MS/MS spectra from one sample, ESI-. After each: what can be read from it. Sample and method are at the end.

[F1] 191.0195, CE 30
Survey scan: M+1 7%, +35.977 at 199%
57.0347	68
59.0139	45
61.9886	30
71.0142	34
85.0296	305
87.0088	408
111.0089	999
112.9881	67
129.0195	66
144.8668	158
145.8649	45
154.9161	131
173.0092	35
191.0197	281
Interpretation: [M-H]- of Citric acid (C6H8O7); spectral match. O=C(O)CC(O)(CC(=O)O)C(=O)O. RT 194 s.
Peak assignments: 191.0197 C6H7O7- (precursor); 173.0092 C6H5O6- loss of H2O; 129.0195 C5H5O4- loss of CH2O3; 111.0089 C5H3O3- loss of CH4O4; 87.0088 C3H3O3-; 85.0296 C4H5O2-; 57.0347 C3H5O-

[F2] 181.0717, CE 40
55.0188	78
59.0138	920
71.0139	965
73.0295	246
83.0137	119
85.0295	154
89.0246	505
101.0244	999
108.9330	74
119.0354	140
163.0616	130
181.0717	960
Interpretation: Tentative: Mannitol (C6H14O6, [M-H]-), OCC(O)C(O)C(O)C(O)CO, or a close isomer. (Organooxygen compounds). RT 195 s.
Peak assignments: 181.0717 C6H13O6- (precursor); 163.0616 C6H11O5- loss of H2O; 119.0354 C4H7O4- loss of C2H6O2; 101.0244 C4H5O3- loss of C2H8O3; 89.0246 C3H5O3- loss of C3H8O3; 85.0295 C4H5O2- loss of C2H8O4; 73.0295 C3H5O2-; 71.0139 C3H3O2-; 59.0138 C2H3O2-

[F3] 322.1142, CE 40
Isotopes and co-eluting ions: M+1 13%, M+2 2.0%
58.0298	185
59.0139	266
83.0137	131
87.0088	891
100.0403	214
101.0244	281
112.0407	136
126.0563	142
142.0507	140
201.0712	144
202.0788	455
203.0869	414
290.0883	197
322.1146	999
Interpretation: Likely formula C12H21NO9 ([M-H]-, ion C12H20NO9-). Confidence 0.96. RT 195 s.
Peak assignments: 322.1146 C12H20NO9- (precursor); 290.0883 C11H16NO8- loss of CH4O; 142.0507 C6H8NO3-; 126.0563 C6H8NO2-; 112.0407 C5H6NO2-; 101.0244 C4H5O3-; 100.0403 C4H6NO2-; 87.0088 C3H3O3-; 83.0137 C4H3O2-; 59.0139 C2H3O2-; 58.0298 C2H4NO-
Candidates for C12H21NO9 [M-H]-, with the chance of each: COC1(C(=O)O)CC(O)C(NC(C)=O)C(C(O)C(O)CO)O1, p=0.24; COC(=O)C1(O)CC(O)C(NC(C)=O)C(C(O)C(O)CO)O1, p=0.06; COC(CO)C(O)C1OC(O)(C(=O)O)CC(O)C1NC(C)=O, p=0.04; COC(C(O)CO)C1OC(O)(C(=O)O)CC(O)C1NC(C)=O, p=0.04; none of these, p=0.62

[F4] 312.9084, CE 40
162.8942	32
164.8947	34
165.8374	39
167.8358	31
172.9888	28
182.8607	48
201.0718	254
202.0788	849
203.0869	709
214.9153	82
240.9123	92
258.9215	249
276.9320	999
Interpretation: No confident match or formula. RT 202 s.

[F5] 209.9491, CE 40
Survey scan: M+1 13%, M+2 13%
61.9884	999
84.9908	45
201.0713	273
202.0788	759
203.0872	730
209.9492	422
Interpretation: No annotation. RT 204 s.

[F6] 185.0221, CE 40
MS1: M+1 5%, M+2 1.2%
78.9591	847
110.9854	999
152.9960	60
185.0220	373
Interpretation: Composition C4H10O6P-; not identified further. Confidence 1.00. RT 206 s.
Peak assignments: 185.0220 C4H10O6P- (precursor); 152.9960 C3H6O5P- loss of CH4O; 110.9854 CH4O4P- loss of C3H6O2; 78.9591 O3P-

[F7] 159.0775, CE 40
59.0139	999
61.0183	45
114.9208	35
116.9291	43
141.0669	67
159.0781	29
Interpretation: Composition C6H11N2O3-; not identified further. Confidence 0.99. RT 214 s.
Peak assignments: 159.0781 C6H11N2O3- (precursor); 141.0669 C6H9N2O2- loss of H2O; 59.0139 C2H3O2-

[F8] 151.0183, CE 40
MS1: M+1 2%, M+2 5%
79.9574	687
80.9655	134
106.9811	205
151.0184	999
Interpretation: Likely formula C3H8N2O3S ([M-H]-, ion C3H7N2O3S-). Class: Organic sulfonic acids and derivatives. Confidence 0.99. RT 215 s.
Peak assignments: 151.0184 C3H7N2O3S- (precursor); 106.9811 C2H3O3S- loss of CH4N2; 80.9655 HO3S- loss of C3H6N2
Candidates for C3H8N2O3S [M-H]-, with the chance of each: NC=NCCS(=O)(=O)O (in silico), p=0.11; C=NNCCS(=O)(=O)O (in silico), p=0.10; none of these, p=0.79

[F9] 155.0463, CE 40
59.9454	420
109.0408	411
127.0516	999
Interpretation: Composition C6H7N2O3-; not identified further. Confidence 0.97. RT 221 s.
Peak assignments: 127.0516 C5H7N2O2- loss of CO; 109.0408 C5H5N2O- loss of CH2O2

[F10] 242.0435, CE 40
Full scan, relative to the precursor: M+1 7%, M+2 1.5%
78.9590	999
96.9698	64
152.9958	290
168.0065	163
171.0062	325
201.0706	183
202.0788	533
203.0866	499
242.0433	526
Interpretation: Composition C6H13NO7P-; not identified further. Class: Glycerophospholipids. Confidence 0.98. RT 221 s.
Peak assignments: 242.0433 C6H13NO7P- (precursor); 171.0062 C3H8O6P- loss of C3H5NO; 168.0065 C3H7NO5P- loss of C3H6O2; 152.9958 C3H6O5P- loss of C3H7NO2; 96.9698 H2O4P-; 78.9590 O3P-

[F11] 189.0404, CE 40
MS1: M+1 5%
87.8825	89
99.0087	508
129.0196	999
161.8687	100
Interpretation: Composition C7H9O6-; not identified further. Confidence 0.99. RT 223 s.
Peak assignments: 129.0196 C5H5O4- loss of C2H4O2; 99.0087 C4H3O3- loss of C3H6O3

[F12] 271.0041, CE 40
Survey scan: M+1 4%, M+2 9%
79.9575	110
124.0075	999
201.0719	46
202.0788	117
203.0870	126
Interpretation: Composition C4H12N2NaO6S2-; not identified further. Another ion of the same compound would help confirm this. Confidence 0.96. RT 228 s.
Peak assignments: 124.0075 C2H6NO3S-

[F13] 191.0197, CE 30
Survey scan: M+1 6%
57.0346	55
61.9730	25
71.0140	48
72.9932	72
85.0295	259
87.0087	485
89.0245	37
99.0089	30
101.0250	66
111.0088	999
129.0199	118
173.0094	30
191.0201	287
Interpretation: Level 2: Citric acid | C6H8O7 | [M-H]- | C(=O)(O)C(O)(CC(=O)O)CC(=O)O. (Organic acids and derivatives / Carboxylic acids and derivatives). RT 229 s.
Peak assignments: 191.0201 C6H7O7- (precursor); 173.0094 C6H5O6- loss of H2O; 129.0199 C5H5O4- loss of CH2O3; 111.0088 C5H3O3- loss of CH4O4; 87.0087 C3H3O3-; 85.0295 C4H5O2-; 57.0346 C3H5O-

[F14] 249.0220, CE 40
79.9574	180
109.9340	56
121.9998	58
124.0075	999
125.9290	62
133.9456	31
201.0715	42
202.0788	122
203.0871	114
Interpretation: Composition C4H13N2O6S2-; not identified further. Confidence 0.97. RT 229 s.
Peak assignments: 124.0075 C2H6NO3S-

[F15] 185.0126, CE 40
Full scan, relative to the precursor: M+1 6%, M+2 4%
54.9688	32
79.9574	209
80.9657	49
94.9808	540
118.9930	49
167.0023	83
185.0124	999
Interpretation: Likely formula C4H10O6S ([M-H]-, ion C4H9O6S-). Confidence 0.97. RT 231 s.
Peak assignments: 185.0124 C4H9O6S- (precursor); 167.0023 C4H7O5S- loss of H2O; 94.9808 CH3O3S- loss of C3H6O3; 80.9657 HO3S-
Candidates for C4H10O6S [M-H]-, with the chance of each: O=S(=O)(O)CC(O)C(O)CO (in silico), p=0.16; 2,3-dihydroxypropoxymethanesulfonic acid, O=S(=O)(O)COCC(O)CO, p=0.06; O=S(=O)(O)C(CO)C(O)CO (in silico), p=0.04; none of these, p=0.74

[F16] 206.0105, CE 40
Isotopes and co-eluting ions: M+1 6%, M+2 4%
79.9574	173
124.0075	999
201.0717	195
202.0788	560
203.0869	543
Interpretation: Unassigned. RT 239 s.

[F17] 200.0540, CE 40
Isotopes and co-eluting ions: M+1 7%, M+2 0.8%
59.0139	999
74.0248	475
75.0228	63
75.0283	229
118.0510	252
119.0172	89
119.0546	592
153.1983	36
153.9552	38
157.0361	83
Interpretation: Likely formula C6H13NO5 ([M+Na-2H]-, ion C6H11NNaO5-). Another ion of the same compound would help confirm this. Confidence 0.90. RT 241 s.
Peak assignments: 118.0510 C4H8NO3- loss of C2H3NaO2; 74.0248 C2H4NO2-; 59.0139 C2H3O2-

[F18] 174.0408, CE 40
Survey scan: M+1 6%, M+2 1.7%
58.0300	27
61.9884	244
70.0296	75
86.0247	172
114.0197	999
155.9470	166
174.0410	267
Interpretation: Composition C6H8NO5-; not identified further. Confidence 0.99. RT 243 s.
Peak assignments: 174.0410 C6H8NO5- (precursor); 114.0197 C4H4NO3- loss of C2H4O2; 86.0247 C3H4NO2- loss of C3H4O3; 70.0296 C3H4NO-

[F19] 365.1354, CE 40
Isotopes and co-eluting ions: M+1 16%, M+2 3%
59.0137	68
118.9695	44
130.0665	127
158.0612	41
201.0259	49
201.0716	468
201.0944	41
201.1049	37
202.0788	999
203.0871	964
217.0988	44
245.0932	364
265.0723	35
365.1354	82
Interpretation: Ion formula probably C17H21N2O7-. Confidence 0.51. RT 244 s.
Peak assignments: 365.1354 C17H21N2O7- (precursor); 245.0932 C13H13N2O3-; 217.0988 C12H13N2O2-; 158.0612 C10H8NO-; 130.0665 C9H8N-; 59.0137 C2H3O2-

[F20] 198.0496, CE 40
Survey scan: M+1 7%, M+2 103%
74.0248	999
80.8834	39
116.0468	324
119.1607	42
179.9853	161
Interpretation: Likely formula C4H9N3O2 ([M-H+HCOONa]-, ion C5H9N3NaO4-). Another ion of the same compound would help confirm this. Confidence 0.90. RT 249 s.
Peak assignments: 116.0468 C3H6N3O2- loss of C2H3NaO2; 74.0248 C2H4NO2-

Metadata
MS platform: Thermo Orbitrap Exploris 120
Run details: run type: pooled QC; chromatography: HILIC; Premier ZHILIC column (2.1 × 100 mm, 1.7 μm); material: Colon
Study: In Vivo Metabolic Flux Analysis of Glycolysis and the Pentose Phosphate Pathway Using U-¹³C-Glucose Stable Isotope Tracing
